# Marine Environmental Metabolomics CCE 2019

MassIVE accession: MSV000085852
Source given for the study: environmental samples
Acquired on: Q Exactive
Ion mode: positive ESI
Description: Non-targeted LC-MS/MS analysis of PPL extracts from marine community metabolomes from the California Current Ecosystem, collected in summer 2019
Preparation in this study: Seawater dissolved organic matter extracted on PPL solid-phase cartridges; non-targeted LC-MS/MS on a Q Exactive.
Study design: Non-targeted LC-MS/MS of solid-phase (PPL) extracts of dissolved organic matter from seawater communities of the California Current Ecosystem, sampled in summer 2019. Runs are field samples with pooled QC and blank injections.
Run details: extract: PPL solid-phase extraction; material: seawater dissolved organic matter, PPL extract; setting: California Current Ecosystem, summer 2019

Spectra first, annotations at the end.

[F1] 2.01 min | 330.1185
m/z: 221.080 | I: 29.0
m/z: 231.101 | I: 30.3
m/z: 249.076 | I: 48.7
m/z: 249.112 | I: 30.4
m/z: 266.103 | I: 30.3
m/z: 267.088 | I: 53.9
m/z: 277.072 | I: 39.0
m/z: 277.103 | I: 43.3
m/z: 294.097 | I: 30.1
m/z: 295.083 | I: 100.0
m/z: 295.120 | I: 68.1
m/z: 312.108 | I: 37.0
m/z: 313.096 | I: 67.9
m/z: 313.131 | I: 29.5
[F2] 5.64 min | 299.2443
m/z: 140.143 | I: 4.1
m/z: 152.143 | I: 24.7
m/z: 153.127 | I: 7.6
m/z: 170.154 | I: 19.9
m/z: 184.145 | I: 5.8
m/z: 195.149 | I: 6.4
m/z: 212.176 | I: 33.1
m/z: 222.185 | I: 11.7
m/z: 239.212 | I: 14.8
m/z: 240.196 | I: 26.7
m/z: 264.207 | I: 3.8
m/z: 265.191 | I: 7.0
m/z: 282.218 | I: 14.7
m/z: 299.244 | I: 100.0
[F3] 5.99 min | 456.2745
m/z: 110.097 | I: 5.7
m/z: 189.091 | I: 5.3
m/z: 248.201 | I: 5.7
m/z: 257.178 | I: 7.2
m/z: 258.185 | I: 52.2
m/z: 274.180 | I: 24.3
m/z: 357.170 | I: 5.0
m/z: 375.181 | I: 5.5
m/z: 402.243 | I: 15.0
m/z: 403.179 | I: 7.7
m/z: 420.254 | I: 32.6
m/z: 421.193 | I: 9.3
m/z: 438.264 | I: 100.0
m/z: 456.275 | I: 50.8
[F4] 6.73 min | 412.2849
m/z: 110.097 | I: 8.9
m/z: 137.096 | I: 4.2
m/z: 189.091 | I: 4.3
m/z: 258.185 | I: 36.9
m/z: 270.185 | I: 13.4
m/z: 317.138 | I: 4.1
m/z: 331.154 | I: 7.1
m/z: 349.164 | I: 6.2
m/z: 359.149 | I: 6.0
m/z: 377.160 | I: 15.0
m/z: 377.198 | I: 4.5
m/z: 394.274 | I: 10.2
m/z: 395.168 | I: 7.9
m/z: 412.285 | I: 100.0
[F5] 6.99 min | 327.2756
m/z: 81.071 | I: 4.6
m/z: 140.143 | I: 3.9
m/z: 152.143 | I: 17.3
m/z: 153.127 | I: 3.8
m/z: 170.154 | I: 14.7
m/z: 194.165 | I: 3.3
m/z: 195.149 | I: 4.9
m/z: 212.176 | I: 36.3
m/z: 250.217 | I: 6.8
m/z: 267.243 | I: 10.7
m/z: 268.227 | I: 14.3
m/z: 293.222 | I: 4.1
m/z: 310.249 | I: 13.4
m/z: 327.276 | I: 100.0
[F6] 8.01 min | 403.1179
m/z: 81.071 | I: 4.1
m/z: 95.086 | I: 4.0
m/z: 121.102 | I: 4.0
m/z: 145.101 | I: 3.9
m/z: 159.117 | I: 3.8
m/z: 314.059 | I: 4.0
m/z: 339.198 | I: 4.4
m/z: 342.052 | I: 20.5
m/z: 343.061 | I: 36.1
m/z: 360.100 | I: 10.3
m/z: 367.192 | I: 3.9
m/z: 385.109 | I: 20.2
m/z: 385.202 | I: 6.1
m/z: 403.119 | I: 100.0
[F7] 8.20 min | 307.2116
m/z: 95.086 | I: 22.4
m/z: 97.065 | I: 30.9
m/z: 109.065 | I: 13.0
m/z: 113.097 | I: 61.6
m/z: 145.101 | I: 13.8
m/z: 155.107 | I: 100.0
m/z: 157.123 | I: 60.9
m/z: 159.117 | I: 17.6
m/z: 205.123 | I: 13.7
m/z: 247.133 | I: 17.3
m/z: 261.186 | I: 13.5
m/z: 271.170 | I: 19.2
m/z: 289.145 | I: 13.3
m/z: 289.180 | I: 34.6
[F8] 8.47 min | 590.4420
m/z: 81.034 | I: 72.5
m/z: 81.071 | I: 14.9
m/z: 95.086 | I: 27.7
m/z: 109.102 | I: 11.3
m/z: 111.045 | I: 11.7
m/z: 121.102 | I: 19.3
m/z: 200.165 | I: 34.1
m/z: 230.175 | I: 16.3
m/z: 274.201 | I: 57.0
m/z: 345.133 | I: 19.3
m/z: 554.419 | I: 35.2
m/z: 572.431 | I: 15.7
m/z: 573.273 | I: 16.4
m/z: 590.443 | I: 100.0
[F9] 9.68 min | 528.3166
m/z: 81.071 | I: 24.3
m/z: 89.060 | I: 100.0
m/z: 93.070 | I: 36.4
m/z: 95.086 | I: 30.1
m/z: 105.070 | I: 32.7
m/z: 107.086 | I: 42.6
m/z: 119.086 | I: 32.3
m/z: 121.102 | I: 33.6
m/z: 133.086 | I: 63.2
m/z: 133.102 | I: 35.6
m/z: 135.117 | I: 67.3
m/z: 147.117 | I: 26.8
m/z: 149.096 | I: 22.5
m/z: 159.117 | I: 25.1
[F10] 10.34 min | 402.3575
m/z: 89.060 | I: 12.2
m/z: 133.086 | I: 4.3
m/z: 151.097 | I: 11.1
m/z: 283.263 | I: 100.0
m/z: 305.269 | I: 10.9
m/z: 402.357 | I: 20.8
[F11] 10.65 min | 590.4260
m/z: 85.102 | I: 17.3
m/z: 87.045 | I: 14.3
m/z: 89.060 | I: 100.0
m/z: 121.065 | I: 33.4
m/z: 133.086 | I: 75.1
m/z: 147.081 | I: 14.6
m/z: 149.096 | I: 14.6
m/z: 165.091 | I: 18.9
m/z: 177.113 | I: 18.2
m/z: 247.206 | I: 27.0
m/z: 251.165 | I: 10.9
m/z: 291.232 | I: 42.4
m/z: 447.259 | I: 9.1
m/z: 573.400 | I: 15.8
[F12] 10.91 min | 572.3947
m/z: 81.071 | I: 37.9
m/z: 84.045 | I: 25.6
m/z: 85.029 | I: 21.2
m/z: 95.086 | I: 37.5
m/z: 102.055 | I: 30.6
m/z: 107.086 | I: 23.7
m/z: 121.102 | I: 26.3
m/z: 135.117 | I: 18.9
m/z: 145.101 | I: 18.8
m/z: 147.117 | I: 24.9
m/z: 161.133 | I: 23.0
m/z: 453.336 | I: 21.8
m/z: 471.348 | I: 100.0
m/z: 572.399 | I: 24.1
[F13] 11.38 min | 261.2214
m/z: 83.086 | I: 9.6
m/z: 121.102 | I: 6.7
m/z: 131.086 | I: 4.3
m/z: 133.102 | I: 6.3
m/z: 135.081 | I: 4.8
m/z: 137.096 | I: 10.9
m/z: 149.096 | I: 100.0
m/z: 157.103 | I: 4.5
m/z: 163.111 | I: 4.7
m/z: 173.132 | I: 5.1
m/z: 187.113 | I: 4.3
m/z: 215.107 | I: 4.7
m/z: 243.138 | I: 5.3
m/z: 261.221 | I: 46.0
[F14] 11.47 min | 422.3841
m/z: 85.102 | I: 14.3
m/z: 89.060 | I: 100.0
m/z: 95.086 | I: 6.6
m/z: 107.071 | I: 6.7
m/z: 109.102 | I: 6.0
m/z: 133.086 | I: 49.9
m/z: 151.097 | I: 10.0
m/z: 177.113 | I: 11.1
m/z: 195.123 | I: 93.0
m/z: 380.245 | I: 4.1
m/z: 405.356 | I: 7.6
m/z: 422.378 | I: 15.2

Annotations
F1 (330.1185): Ion formula C14H20NO8+; adduct and structure open. Estimated probability 0.97.
Assigned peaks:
  249.076 = C13H13O5+ (loss of CH7NO3)
  266.103 = C13H16NO5+ (loss of CH2O2 + H2O)
  277.072 = C14H13O6+ (loss of 2 H2O + NH3)
  294.097 = C14H16NO6+ (loss of 2 H2O)
  295.083 = C14H15O7+ (loss of H2O + NH3)
  312.108 = C14H18NO7+ (loss of H2O)
F2 (299.2443): Ion C15H31N4O2+, likely [M+H]+ of C15H30N4O2; structure open.
Assigned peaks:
  140.143 = C9H18N+
  152.143 = C10H18N+
  153.127 = C10H17O+
  170.154 = C10H20NO+
  184.145 = C9H18N3O+
  195.149 = C11H19N2O+
  212.176 = C11H22N3O+ (loss of C4H9NO)
  222.185 = C14H24NO+ (loss of CH7N3O)
  239.212 = C14H27N2O+ (loss of CH4N2O)
  240.196 = C14H26NO2+ (loss of CH5N3)
  264.207 = C15H26N3O+ (loss of H2O + NH3)
  282.218 = C15H28N3O2+ (loss of NH3)
  299.244 = C15H31N4O2+ (precursor)
F3 (456.2745): Ion formula C27H38NO5+; adduct and structure open. Estimated probability 0.91.
Assigned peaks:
  110.097 = C7H12N+
  189.091 = C12H13O2+
  248.201 = C16H26NO+
  258.185 = C17H24NO+
  274.180 = C17H24NO2+
  357.170 = C21H25O5+ (loss of C6H13N)
  402.243 = C27H32NO2+ (loss of 3 H2O)
  420.254 = C27H34NO3+ (loss of 2 H2O)
  438.264 = C27H36NO4+ (loss of H2O)
  456.275 = C27H38NO5+ (precursor)
F4 (412.2849): Ion formula C26H38NO3+; adduct and structure open. Estimated probability 0.97.
Assigned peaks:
  110.097 = C7H12N+
  137.096 = C9H13O+
  189.091 = C12H13O2+
  258.185 = C17H24NO+
  270.185 = C18H24NO+
  394.274 = C26H36NO2+ (loss of H2O)
  412.285 = C26H38NO3+ (precursor)
F5 (327.2756): Ion C17H35N4O2+, likely [M+H]+ of C17H34N4O2; structure open. Estimated probability 0.98.
Assigned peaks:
  81.071 = C6H9+
  140.143 = C9H18N+
  152.143 = C10H18N+
  153.127 = C10H17O+
  170.154 = C10H20NO+
  194.165 = C11H20N3+
  195.149 = C11H19N2O+
  212.176 = C11H22N3O+
  250.217 = C16H28NO+ (loss of CH7N3O)
  267.243 = C16H31N2O+ (loss of CH4N2O)
  268.227 = C16H30NO2+ (loss of CH5N3)
  310.249 = C17H32N3O2+ (loss of NH3)
  327.276 = C17H35N4O2+ (precursor)
F6 (403.1179): Precursor ion composition C24H19O6+; no structure assigned.
Assigned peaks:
  81.071 = C6H9+
  343.061 = C21H11O5+ (loss of C3H8O)
  360.100 = C22H16O5+•
  385.109 = C24H17O5+ (loss of H2O)
  403.119 = C24H19O6+ (precursor)
F7 (307.2116): Ion C15H31O6+, likely [M+H]+ of C15H30O6; structure open. Estimated probability 0.98.
Candidates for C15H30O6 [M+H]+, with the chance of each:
  2-[2-[2-(2-hydroxyethoxy)ethoxy]ethoxy]ethyl heptanoate, CCCCCCC(=O)OCCOCCOCCOCCO, p=0.44
  none of these, p=0.56
Assigned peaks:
  95.086 = C7H11+
  97.065 = C6H9O+
  109.065 = C7H9O+
  113.097 = C7H13O+
  155.107 = C9H15O2+
  157.123 = C9H17O2+
  159.117 = C12H15+
  205.123 = C13H17O2+
F8 (590.4420): Ion formula C35H60NO6+; adduct and structure open. Estimated probability 0.95.
Assigned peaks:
  81.034 = C5H5O+
  81.071 = C6H9+
  95.086 = C7H11+
  109.102 = C8H13+
  111.045 = C6H7O2+
  121.102 = C9H13+
  200.165 = C11H22NO2+
  230.175 = C12H24NO3+
  274.201 = C14H28NO4+
  572.431 = C35H58NO5+ (loss of H2O)
  590.443 = C35H60NO6+ (precursor)
F9 (528.3166): Ion C27H46NO9+, likely [M+NH4]+ of C27H42O9; structure open.
Assigned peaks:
  81.071 = C6H9+
  89.060 = C4H9O2+
  93.070 = C7H9+
  95.086 = C7H11+
  105.070 = C8H9+
  107.086 = C8H11+
  119.086 = C9H11+
  121.102 = C9H13+
  135.117 = C10H15+
  147.117 = C11H15+
  149.096 = C10H13O+
  159.117 = C12H15+
F10 (402.3575): Best ion formula, uncertain: C23H48NO4+. Estimated probability 0.74.
Assigned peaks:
  151.097 = C6H15O4+
  283.263 = C18H35O2+
  305.269 = C17H37O4+ (loss of C6H11N)
  402.357 = C23H48NO4+ (precursor)
F11 (590.4260): Ion formula C31H60NO9+; adduct and structure open. Likely class: Phenol ethers.
Assigned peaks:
  85.102 = C6H13+
  87.045 = C4H7O2+
  121.065 = C8H9O+
  147.081 = C10H11O+
  149.096 = C10H13O+
  165.091 = C10H13O2+
  247.206 = C17H27O+
  251.165 = C15H23O3+
  291.232 = C19H31O2+
  573.400 = C31H57O9+ (loss of NH3)
F12 (572.3947): Ion formula C34H54NO6+; adduct and structure open. Estimated probability 0.97.
Assigned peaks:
  81.071 = C6H9+
  84.045 = C4H6NO+
  85.029 = C4H5O2+
  95.086 = C7H11+
  102.055 = C4H8NO2+
  107.086 = C8H11+
  121.102 = C9H13+
  135.117 = C10H15+
  147.117 = C11H15+
  161.133 = C12H17+
  471.348 = C30H47O4+
  572.399 = C34H54NO6+ (precursor)
F13 (261.2214): Ion formula C18H29O+; adduct and structure open.
Assigned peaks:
  83.086 = C6H11+
  121.102 = C9H13+
  131.086 = C10H11+
  135.081 = C9H11O+
  137.096 = C9H13O+
  149.096 = C10H13O+
  173.132 = C13H17+ (loss of C5H12O)
  261.221 = C18H29O+ (precursor)
F14 (422.3841): Ion C23H52NO5+, likely [M+NH4]+ of C23H48O5; structure open. Likely class: Organooxygen compounds. Estimated probability 0.96.
Candidates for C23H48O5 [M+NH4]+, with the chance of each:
  2-[2-[2-(2-pentadecoxyethoxy)ethoxy]ethoxy]ethanol, CCCCCCCCCCCCCCCOCCOCCOCCOCCO, p=0.52
  none of these, p=0.48
Assigned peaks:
  85.102 = C6H13+
  95.086 = C7H11+
  107.071 = C4H11O3+
  109.102 = C8H13+
  151.097 = C6H15O4+
  195.123 = C8H19O5+
